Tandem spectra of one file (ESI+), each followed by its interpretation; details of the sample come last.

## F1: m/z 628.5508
abundant | 76.927, 223.031, 342.840, 355.285 [C21H39O4+], 375.767, 379.067, 382.444, 383.315 [C23H43O4+], 523.471 [C33H63O4+ (C4H11NO2 lost)]
Which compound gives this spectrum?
Tentative composition C37H74NO6+. RT = 0.3 min

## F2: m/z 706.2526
abundant | 159.077 [C6H11N2O3+], 244.093, 301.115 [C11H17N4O6+], 430.158 [C18H26N2O10+•], 559.201, 706.254 [precursor]
less abundant | 84.044 [C4H6NO+], 87.055 [C3H7N2O+], 102.055 [C4H8NO2+], 141.066 [C6H9N2O2+], 187.072, 241.082, 259.093, 373.136 [C16H23NO9+•]
What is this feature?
Ion C26H40N7O16+, likely [M+H]+ of C26H39N7O16; structure open. (p = 0.96). RT = 0.5 min.
Structure candidates for C26H39N7O16 [M+H]+, most likely first: CC(NC(=O)C(N)CC(=O)O)C(=O)NC(CC(N)=O)C(=O)NC(CCC(=O)O)C(=O)NC(CCC(=O)O)C(=O)NC(CCC(=O)O)C(=O)O (in silico) (11%); not listed (89%)

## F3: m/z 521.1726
abundant | 84.044 [C4H6NO+], 102.055 [C4H8NO2+], 130.050 [C5H8NO3+], 146.027, 217.064 [C16H9O+], 217.082 [C8H13N2O5+], 241.082 [C10H13N2O5+], 245.059 [C17H9O2+], 245.077 [C9H13N2O6+], 259.093 [C10H15N2O6+], 277.104 [C10H17N2O7+], 374.120 [C16H22O10+•]
less abundant | 148.061 [C5H10NO4+], 521.174 [precursor]
Identity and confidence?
Ion C19H29N4O13+, likely [M+H]+ of C19H28N4O13; structure open. (p = 0.99). RT = 0.5 min

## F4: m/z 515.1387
abundant | 270.109 [C11H16N3O5+], 368.086 [C11H19N3O9P+ (C5H9NO4 lost)], 417.162 [C16H25N4O9+ (H3PO4 lost)]
less abundant | 84.044 [C4H6NO+], 102.055 [C4H8NO2+], 113.071 [C5H9N2O+], 141.066 [C6H9N2O2+], 148.060 [C5H10NO4+], 224.103 [C10H14N3O3+], 239.043 [C6H12N2O6P+], 241.082 [C10H13N2O5+], 252.098 [C11H14N3O4+], 259.093 [C10H15N2O6+], 399.151 [C14H28N2O9P+ (C2N2O4 lost)]
What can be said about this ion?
Ion C16H28N4O13P+, likely [M+H]+ of C16H27N4O13P; structure open. (p = 0.99). RT = 0.5 min

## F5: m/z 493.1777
abundant | 140.071 [C7H10NO2+], 203.103 [C8H15N2O4+], 231.098 [C9H15N2O5+], 263.088 [C9H15N2O7+], 346.125 [C13H20N3O8+ (C5H9NO4 lost)], 493.178 [precursor]
less abundant | 74.060 [C3H8NO+], 84.044 [C4H6NO+], 102.055 [C4H8NO2+], 130.050 [C5H8NO3+], 148.061 [C5H10NO4+], 168.066 [C8H10NO3+], 185.056 [C7H9N2O4+], 245.077 [C9H13N2O6+]
Which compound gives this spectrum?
Ion C18H29N4O12+, likely [M+H]+ of C18H28N4O12; structure open. (p = 1.00). RT = 0.5 min.
Structure candidates for C18H28N4O12 [M+H]+, most likely first: CC(O)C(N)C(=O)NC(CCC(=O)O)C(=O)NC(CC(=O)O)C(=O)NC(CCC(=O)O)C(=O)O (in silico) (18%); not listed (82%)

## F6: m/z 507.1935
abundant | 84.044 [C4H6NO+], 203.103 [C8H15N2O4+], 231.098 [C9H15N2O5+], 241.082 [C10H13N2O5+], 259.093 [C10H15N2O6+], 277.103 [C10H17N2O7+], 360.141 [C14H22N3O8+ (C5H9NO4 lost)], 507.194 [precursor]
less abundant | 74.060 [C3H8NO+], 102.055 [C4H8NO2+], 130.050 [C5H8NO3+], 140.071 [C7H10NO2+], 148.061 [C5H10NO4+], 168.066 [C8H10NO3+]
What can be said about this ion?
Ion C19H31N4O12+, likely [M+H]+ of C19H30N4O12; structure open. (p = 1.00). RT = 0.5 min.
Structure candidates for C19H30N4O12 [M+H]+, most likely first: CC(O)C(N)C(=O)NC(CCC(=O)O)C(=O)NC(CCC(=O)O)C(=O)NC(CCC(=O)O)C(=O)O (in silico) (11%); not listed (89%)

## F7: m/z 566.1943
abundant | 148.061, 175.072 [C6H11N2O4+], 189.087 [C7H13N2O4+], 203.067 [C7H11N2O5+], 217.082 [C8H13N2O5+], 332.109 [C12H18N3O8+], 350.120 [C12H20N3O9+], 419.141 [C15H23N4O10+ (C5H9NO4 lost)], 566.195 [precursor]
less abundant | 84.044 [C4H6NO+], 130.050 [C5H8NO3+], 235.093 [C8H15N2O6+], 259.093 [C10H15N2O6+], 548.184 [C20H30N5O13+ (H2O lost)]
Identity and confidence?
Ion C20H32N5O14+, likely [M+H]+ of C20H31N5O14; structure open. (p = 0.96). RT = 0.5 min.
Structure candidates for C20H31N5O14 [M+H]+, most likely first: NC(CO)C(=O)NC(CCC(=O)O)C(=O)NC(CC(=O)O)C(=O)NC(CO)C(=O)NC(CCC(=O)O)C(=O)O (in silico) (10%); CC(O)C(NC(=O)C(N)CC(=O)O)C(=O)NC(CC(=O)O)C(=O)NC(CO)C(=O)NC(CCC(=O)O)C(=O)O (in silico) (5%); not listed (85%)

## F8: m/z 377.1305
abundant | 84.044 [C4H6NO+], 102.055 [C4H8NO2+], 133.061 [C4H9N2O3+], 217.082 [C8H13N2O5+ (C5H8N2O4 lost)], 245.077 [C9H13N2O6+ (C4H8N2O3 lost)]
less abundant | 70.029 [C3H4NO+], 74.024 [C2H4NO2+], 87.055 [C3H7N2O+], 130.050 [C5H8NO3+], 182.045 [C8H8NO4+ (C5H13N3O5 lost)], 199.071 [C8H11N2O4+ (C5H10N2O5 lost)], 227.066 [C9H11N2O5+ (C4H10N2O4 lost)], 244.093 [C9H14N3O5+ (C4H7NO4 lost)], 377.130 [precursor]
Best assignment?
Ion C13H21N4O9+, likely [M+H]+ of C13H20N4O9; structure open. (p = 0.98). RT = 0.5 min.
Structure candidates for C13H20N4O9 [M+H]+, most likely first: Asp-Glu-Asn, NC(=O)CC(NC(=O)C(CCC(=O)O)NC(=O)C(N)CC(=O)O)C(=O)O (46%); Glu-Asp-Asn, NC(=O)CC(NC(=O)C(CC(=O)O)NC(=O)C(N)CCC(=O)O)C(=O)O (3%); not listed (51%)

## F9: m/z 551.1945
abundant | 84.044 [C4H6NO+], 102.055 [C4H8NO2+], 127.050 [C5H7N2O2+], 145.061 [C5H9N2O3+], 203.066, 256.093 [C10H14N3O5+], 260.088 [C9H14N3O6+], 278.099 [C9H16N3O7+], 389.131 [C14H21N4O9+ (C5H10N2O4 lost)], 407.141 [C14H23N4O10+ (C5H8N2O3 lost)], 458.152 [C17H24N5O10+ (C2H7NO3 lost)], 476.163 [C17H26N5O11+ (C2H5NO2 lost)], 533.184 [C19H29N6O12+ (H2O lost)], 551.195 [precursor]
What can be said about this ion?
Ion C19H31N6O13+, likely [M+H]+ of C19H30N6O13; structure open. (p = 0.99). RT = 0.5 min

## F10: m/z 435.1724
abundant | 84.044 [C4H6NO+], 102.055 [C4H8NO2+], 130.050 [C5H8NO3+], 131.081 [C5H11N2O2+], 159.076 [C6H11N2O3+], 241.082 [C10H13N2O5+ (C6H14N2O5 lost)], 259.092 [C10H15N2O6+ (C6H12N2O4 lost)], 277.103 [C10H17N2O7+ (C6H10N2O3 lost)], 288.119 [C11H18N3O6+ (C5H9NO4 lost)]
less abundant | 148.060 [C5H10NO4+], 201.087 [C8H13N2O4+], 203.103 [C8H15N2O4+], 231.097 [C9H15N2O5+], 435.172 [precursor]
Annotation?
Ion C16H27N4O10+, likely [M+H]+ of C16H26N4O10; structure open. (p = 0.97). RT = 0.5 min.
Structure candidates for C16H26N4O10 [M+H]+, most likely first: CC(NC(=O)C(N)CO)C(=O)NC(CCC(=O)O)C(=O)NC(CCC(=O)O)C(=O)O (in silico) (13%); not listed (87%)

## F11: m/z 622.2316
abundant | 84.044 [C4H6NO+], 102.055 [C4H8NO2+], 256.093 [C10H14N3O5+], 349.135 [C12H21N4O8+], 388.146 [C14H22N5O8+], 475.178 [C17H27N6O10+ (C5H9NO4 lost)], 604.221 [C22H34N7O13+ (H2O lost)], 605.205 [C22H33N6O14+ (NH3 lost)], 622.231 [precursor]
less abundant | 199.071 [C8H11N2O4+], 235.092 [C8H15N2O6+], 331.124 [C12H19N4O7+], 332.109 [C12H18N3O8+], 457.168 [C17H25N6O9+ (C5H11NO5 lost)]
What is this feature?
Ion C22H36N7O14+, likely [M+H]+ of C22H35N7O14; structure open. Class: Polypeptides. (p = 1.00). RT = 0.5 min

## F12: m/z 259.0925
abundant | 84.044 [C4H6NO+ (C6H9NO5 lost)], 84.081 [C5H10N+ (C5H5NO6 lost)], 130.050 [C5H8NO3+ (C5H7NO3 lost)], 213.124, 259.093 [precursor]
less abundant | 56.049 [C3H6N+], 102.055 [C4H8NO2+ (C6H7NO4 lost)], 121.076 [C7H9N2+ (C3H6O6 lost)], 148.060 [C5H10NO4+ (C5H5NO2 lost)], 167.081 [C8H11N2O2+ (C2H4O4 lost)], 195.077 [C9H11N2O3+ (CH2O2 + H2O lost)], 195.113, 213.087 [C9H13N2O4+ (CH2O2 lost)], 241.082 [C10H13N2O5+ (H2O lost)]
Best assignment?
Composition C10H15N2O6+; not identified further. Class: Carboxylic acids and derivatives. (p = 1.00) May be an in-source fragment of F6. RT = 0.5 min

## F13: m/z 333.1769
abundant | 84.081 [C5H10N+], 129.102 [C6H13N2O+], 186.124 [C8H16N3O2+ (C5H9NO4 lost)], 333.177 [precursor]
less abundant | 164.930, 169.097 [C8H13N2O2+ (C5H12N2O4 lost)], 199.991
low abundance | 130.086, 139.087, 141.102 [C7H13N2O+ (C6H12N2O5 lost)], 147.113 [C6H15N2O2+ (C7H10N2O4 lost)], 164.921, 204.135, 315.167
Best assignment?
Ion C13H25N4O6+, likely [M+H]+ of C13H24N4O6; structure open. (p = 0.96). RT = 0.5 min.
Structure candidates for C13H24N4O6 [M+H]+, most likely first: Lys-Gly-Glu, NCCCCC(N)C(=O)NCC(=O)NC(CCC(=O)O)C(=O)O (17%); Gly-Lys-Glu, NCCCCC(NC(=O)CN)C(=O)NC(CCC(=O)O)C(=O)O (11%); not listed (72%)

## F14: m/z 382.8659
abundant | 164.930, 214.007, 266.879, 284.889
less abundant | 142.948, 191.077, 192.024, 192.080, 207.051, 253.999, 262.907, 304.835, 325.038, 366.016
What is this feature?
Unassigned. RT = 0.5 min

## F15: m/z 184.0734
abundant | 86.096 [C5H12N+ (H3PO4 lost)], 98.984 [H4O4P+ (C5H11N lost)], 125.000 [C2H6O4P+ (C3H9N lost)], 184.074 [precursor]
less abundant | 60.081 [C3H10N+ protonated trimethylamine], 71.073
low abundance | 56.050 [C3H6N+ (C2H9O4P lost)], 104.107 [C5H14NO+ choline], 119.019
What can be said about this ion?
C5H15NO4P, seen as [M]+. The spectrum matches Phosphocholine, C[N+](C)(C)CCOP(=O)(O)O (MSI level 2). RT = 0.6 min

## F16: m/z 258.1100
abundant | 104.107 [C5H14NO+ (C3H7O5P lost)], 125.000 [C2H6O4P+ (C6H15NO2 lost)]
less abundant | 60.081 [C3H10N+ (C5H11O6P lost)], 86.096 [C5H12N+ (C3H9O6P lost)], 98.984 [H4O4P+ (C8H17NO2 lost)], 184.073 [C5H15NO4P+ (C3H6O2 lost)], 199.991, 258.110 [precursor]
low abundance | 71.073, 140.068, 158.019
Which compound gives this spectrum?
Neutral formula C8H20NO6P ([M+H]+); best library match Glycero-3-phosphocholine, SMILES C[N+](C)(C)CCOP(=O)([O-])OCC(O)CO. RT = 0.6 min

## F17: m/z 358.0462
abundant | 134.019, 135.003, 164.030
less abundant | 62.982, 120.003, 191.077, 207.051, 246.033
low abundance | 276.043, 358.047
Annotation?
Unassigned. RT = 0.6 min

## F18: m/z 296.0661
abundant | 104.107 [C5H14NO+ choline], 236.993 [C5H11KO6P+ from *CCOP(=O)([O-])OCC(O)CO], 296.066 [precursor]
less abundant | 86.096 [C5H12N+], 214.007
low abundance | 60.081, 71.073, 134.019
Identity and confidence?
Glycero-3-phosphocholine, C[N+](C)(C)CCOP(=O)([O-])OCC(O)CO; C8H20NO6P, [M+K]+. No standard was run. (p = 0.95). RT = 0.6 min.
Structure candidates for C8H20NO6P [M+K]+, most likely first: Glycero-3-phosphocholine, C[N+](C)(C)CCOP(=O)([O-])OCC(O)CO (95%); not listed (5%)

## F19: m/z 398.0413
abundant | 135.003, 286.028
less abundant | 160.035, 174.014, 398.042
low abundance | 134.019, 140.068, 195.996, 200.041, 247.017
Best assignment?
Unknown. RT = 0.6 min

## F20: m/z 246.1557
abundant | 70.065 [C4H8N+ (C5H12N4O3 lost)], 175.119 [C6H15N4O2+ (C3H5NO lost)], 246.156 [precursor]
less abundant | 60.056, 112.087 [C5H10N3+ (C4H10N2O3 lost)], 114.066 [C4H8N3O+ (C5H12N2O2 lost)], 115.087 [C5H11N2O+ (C4H9N3O2 lost)], 116.071 [C5H10NO2+ (C4H10N4O lost)], 134.019, 158.092 [C6H12N3O2+ (C3H8N2O lost)], 164.029, 186.124 [C8H16N3O2+ (CH4N2O lost)], 187.108 [C8H15N2O3+ (CH5N3 lost)], 229.130 [C9H17N4O3+ (NH3 lost)]
What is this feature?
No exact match. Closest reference: 2-(2-amino-5-carbamimidamidopentanamido)-3-methylpentanoic acid, CCC(C)C(NC(=O)C(N)CCCN=C(N)N)C(=O)O ([M+H]+ 288.2030), shifted by -42.0470 (-C3H6). Likely C9H19N5O3, observed as [M+H]+. The scaffold is a hypothesis. RT = 0.6 min

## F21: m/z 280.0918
abundant | 104.107 [C5H14NO+ choline], 221.019 [C5H11NaO6P+ from *CCOP(=O)([O-])OCC(O)CO], 280.092 [precursor]
less abundant | 86.096 [C5H12N+ (C3H8NaO6P lost)], 151.084, 152.032
low abundance | 60.081, 71.073, 123.053, 123.089, 164.930, 235.069, 262.117, 263.064
Annotation?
Glycero-3-phosphocholine, C[N+](C)(C)CCOP(=O)([O-])OCC(O)CO; C8H20NO6P, [M+Na]+. No standard was run. (p = 0.96). RT = 0.6 min.
Structure candidates for C8H20NO6P [M+Na]+, most likely first: Glycero-3-phosphocholine, C[N+](C)(C)CCOP(=O)([O-])OCC(O)CO (96%); not listed (4%)

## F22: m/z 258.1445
abundant | 84.044 [C4H6NO+ (C7H14N2O3 lost)], 84.081 [C5H10N+ (C6H10N2O4 lost)], 104.107 [C5H14NO+ (C6H6N2O3 lost)], 129.102 [C6H13N2O+ (C5H7NO3 lost)], 130.086 [C6H12NO2+ (C5H8N2O2 lost)], 258.145 [precursor]
less abundant | 56.050 [C3H6N+], 86.096 [C5H12N+ (C6H8N2O4 lost)], 102.055 [C4H8NO2+ (C7H12N2O2 lost)], 125.000, 147.113 [C6H15N2O2+ (C5H5NO2 lost)], 157.097 [C7H13N2O2+ (C4H7NO2 lost)], 222.124 [C11H16N3O2+ (2 H2O lost)], 240.134 [C11H18N3O3+ (H2O lost)]
Annotation?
Composition C11H20N3O4+; not identified further. (p = 1.00). RT = 0.6 min

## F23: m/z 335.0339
abundant | 335.035 [precursor]
less abundant | 182.042 [C6H9NNaO4+ (C3H7NO2S2 lost)], 199.981 [C5H7NNaO2S2+ (C4H9NO4 lost)], 214.014 [C6H9NNaO4S+ (C3H7NO2S lost)], 263.013 [C6H12N2NaO4S2+ (C3H4O2 lost)], 290.013 [C8H13NNaO5S2+ (CH3NO lost)]
low abundance | 70.065 [C4H8N+], 84.081 [C5H10N+], 129.102 [C6H13N2O+], 164.930 [C3HO4S2+ (C6H15N2NaO2 lost)], 175.981, 216.030 [C6H11NNaO4S+ (C3H5NO2S lost)], 245.987 [C6H9NNaO4S2+ (C3H7NO2 lost)], 248.002 [C6H11NNaO4S2+ (C3H5NO2 lost)]
What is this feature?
Ion C9H16N2NaO6S2+, likely [M+Na]+ of C9H16N2O6S2; structure open. (p = 0.99). RT = 0.6 min.
Structure candidates for C9H16N2O6S2 [M+Na]+, most likely first: CC(O)C(=O)NC(CSSCC(N)C(=O)O)C(=O)O (in silico) (11%); CC(NC(CSSCC(N)C(=O)O)C(=O)O)C(=O)O (8%); not listed (81%)

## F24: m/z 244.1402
abundant | 70.065 [C4H8N+ (C5H10N4O3 lost)], 84.081 [C5H10N+ (C4H8N4O3 lost)], 155.081 [C7H11N2O2+ (C2H7N3O lost)], 185.092 [C8H13N2O3+ (CH5N3 lost)], 244.140 [precursor]
less abundant | 85.040 [C3H5N2O+ (C6H13N3O2 lost)], 98.060 [C5H8NO+ (C4H10N4O2 lost)], 112.076 [C6H10NO+ (C3H8N4O2 lost)], 129.102 [C6H13N2O+ (C3H5N3O2 lost)], 140.070 [C7H10NO2+ (C2H8N4O lost)], 157.097 [C7H13N2O2+ (C2H5N3O lost)], 162.050, 214.130 [C8H16N5O2+ (CH2O lost)], 227.114 [C9H15N4O3+ (NH3 lost)]
Best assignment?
Ion C9H18N5O3+, likely [M+H]+ of C9H17N5O3; structure open. Class: Carboxylic acids and derivatives. (p = 0.96). RT = 0.7 min

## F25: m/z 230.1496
abundant | 84.081 [C5H10N+ (C5H10N2O3 lost)], 169.097 [C8H13N2O2+ (C2H7NO lost)], 213.123 [C10H17N2O3+ (NH3 lost)], 230.150 [precursor]
less abundant | 55.054 [C4H7+ (C6H13N3O3 lost)], 70.065 [C4H8N+ (C6H12N2O3 lost)], 85.039 [C3H5N2O+ (C7H15NO2 lost)], 112.076 [C6H10NO+ (C4H10N2O2 lost)], 129.102 [C6H13N2O+ (C4H7NO2 lost)], 139.086 [C7H11N2O+ (C3H9NO2 lost)], 141.066 [C6H9N2O2+ (C4H11NO lost)], 167.118 [C9H15N2O+ (CH5NO2 lost)], 186.124 [C8H16N3O2+ (C2H4O lost)], 195.113 [C10H15N2O2+ (H2O + NH3 lost)]
Identity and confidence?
Ion C10H20N3O3+, likely [M+H]+ of C10H19N3O3; structure open. (p = 0.83). RT = 0.7 min.
Structure candidates for C10H19N3O3 [M+H]+, most likely first: CC(O)C1NC(=O)C(CCCCN)NC1=O (in silico) (13%); not listed (87%)

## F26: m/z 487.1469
abundant | 487.147 [precursor]
less abundant | 326.115 [C12H21N3NaO4S+ (C5H7NO5 lost)], 354.110 [C13H21N3NaO5S+ (C4H7NO4 lost)], 372.121 [C13H23N3NaO6S+ (C4H5NO3 lost)]
low abundance | 152.032 [C5H7NNaO3+], 170.043 [C5H9NNaO4+], 182.025 [C6H9NNaO2S+], 208.041 [C8H11NNaO2S+], 225.067, 243.078, 311.068 [C11H16N2NaO5S+ (C6H12N2O4 lost)], 336.099 [C13H19N3NaO4S+ (C4H9NO5 lost)], 397.152 [C15H26N4NaO5S+ (C2H2O4 lost)], 469.137 [C17H26N4NaO8S+ (H2O lost)]
Annotation?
Ion C17H28N4NaO9S+, likely [M+Na]+ of C17H28N4O9S; structure open. Another ion of the same compound would help confirm this. (p = 0.90). RT = 0.7 min

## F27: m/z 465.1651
abundant | 127.086 [C6H11N2O+], 134.045 [C4H8NO4+], 175.090 [C7H15N2OS+], 203.085, 245.077 [C9H13N2O6+], 263.087 [C9H15N2O7+]
less abundant | 82.065 [C5H8N+], 84.044 [C4H6NO+], 102.055 [C4H8NO2+], 104.053 [C4H10NS+], 227.066 [C9H11N2O5+], 261.090 [C10H17N2O4S+], 332.127 [C13H22N3O5S+ (C4H7NO4 lost)], 394.128 [C14H24N3O8S+ (C3H5NO lost)]
What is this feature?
Ion C17H29N4O9S+, likely [M+H]+ of C17H28N4O9S; structure open. (p = 0.97). RT = 0.7 min.
Structure candidates for C17H28N4O9S [M+H]+, most likely first: CSCCC(NC(=O)C(C)N)C(=O)NC(CCC(=O)O)C(=O)NC(CC(=O)O)C(=O)O (in silico) (18%); not listed (82%)

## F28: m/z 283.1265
abundant | 170.043 [C5H9NNaO4+ (C6H11NO lost)], 283.127 [precursor]
less abundant | 152.032 [C5H7NNaO3+ (C6H13NO2 lost)]
low abundance | 154.084 [C6H13NNaO2+ (C5H7NO3 lost)], 180.027 [C6H7NNaO4+ (C5H13NO lost)], 265.116, 266.100
Best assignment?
Ion C11H20N2NaO5+, likely [M+Na]+ of C11H20N2O5; structure open. (p = 0.99). RT = 0.7 min.
Structure candidates for C11H20N2O5 [M+Na]+, most likely first: gamma-Glutamylleucine, CC(C)CC(NC(=O)CCC(N)C(=O)O)C(=O)O (13%); gamma-Glu-Ile, CCC(C)C(NC(=O)CCC(N)C(=O)O)C(=O)O (5%); Leu-Glu, CC(C)CC(N)C(=O)NC(CCC(=O)O)C(=O)O (4%); Glu-Leu, CC(C)CC(NC(=O)C(N)CCC(=O)O)C(=O)O (3%); not listed (75%)

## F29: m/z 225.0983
abundant | 82.052, 110.071 [C5H8N3+ (C4H5NO3 lost)], 179.093 [C8H11N4O+ (CH2O2 lost)], 195.088 [C8H11N4O2+ (CH2O lost)], 207.088 [C9H11N4O2+ (H2O lost)], 225.098 [precursor]
less abundant | 81.045 [C4H5N2+ (C5H8N2O3 lost)], 83.060 [C4H7N2+ (C5H6N2O3 lost)], 95.060 [C5H7N2+ (C4H6N2O3 lost)], 122.071 [C6H8N3+ (C3H5NO3 lost)], 134.071 [C7H8N3+ (C2H5NO3 lost)], 152.082 [C7H10N3O+ (C2H3NO2 lost)], 167.093 [C7H11N4O+ (C2H2O2 lost)], 197.103 [C8H13N4O2+ (CO lost)]
Best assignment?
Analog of Ser-His (NC(CO)C(=O)NC(Cc1cnc[nH]1)C(=O)O); mass difference -18.0106, -H2O. Ion formula C9H13N4O3+. The link is tentative. RT = 0.7 min

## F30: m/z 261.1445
abundant | 86.096 [C5H12N+ (C6H9NO5 lost)]
less abundant | 69.070 [C5H9+ (C6H12N2O5 lost)], 148.060 [C5H10NO4+ (C6H11NO lost)]
low abundance | 84.044 [C4H6NO+ (C7H15NO4 lost)], 102.055 [C4H8NO2+ (C7H13NO3 lost)], 130.050 [C5H8NO3+ (C6H13NO2 lost)], 261.144 [precursor]
What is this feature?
[M+H]+ of Leu-Glu (C11H20N2O5); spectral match. CC(C)CC(N)C(=O)NC(CCC(=O)O)C(=O)O Ambiguous: Isoleucylglutamate (CCC(C)C(N)C(=O)NC(CCC(=O)O)C(=O)O) fits too. RT = 0.7 min

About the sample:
Organism or sample type: Bifidobacterium longum
MS platform: Orbitrap Fusion Lumos
Preparation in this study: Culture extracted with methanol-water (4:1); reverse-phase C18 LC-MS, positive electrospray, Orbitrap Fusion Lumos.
Run details: method: C18 reverse phase, positive ESI, Orbitrap Fusion Lumos; time: 8 hours; extract: methanol-water (4:1); treatment: cholic acid and deoxycholic acid without GR-7; material: culture
Title: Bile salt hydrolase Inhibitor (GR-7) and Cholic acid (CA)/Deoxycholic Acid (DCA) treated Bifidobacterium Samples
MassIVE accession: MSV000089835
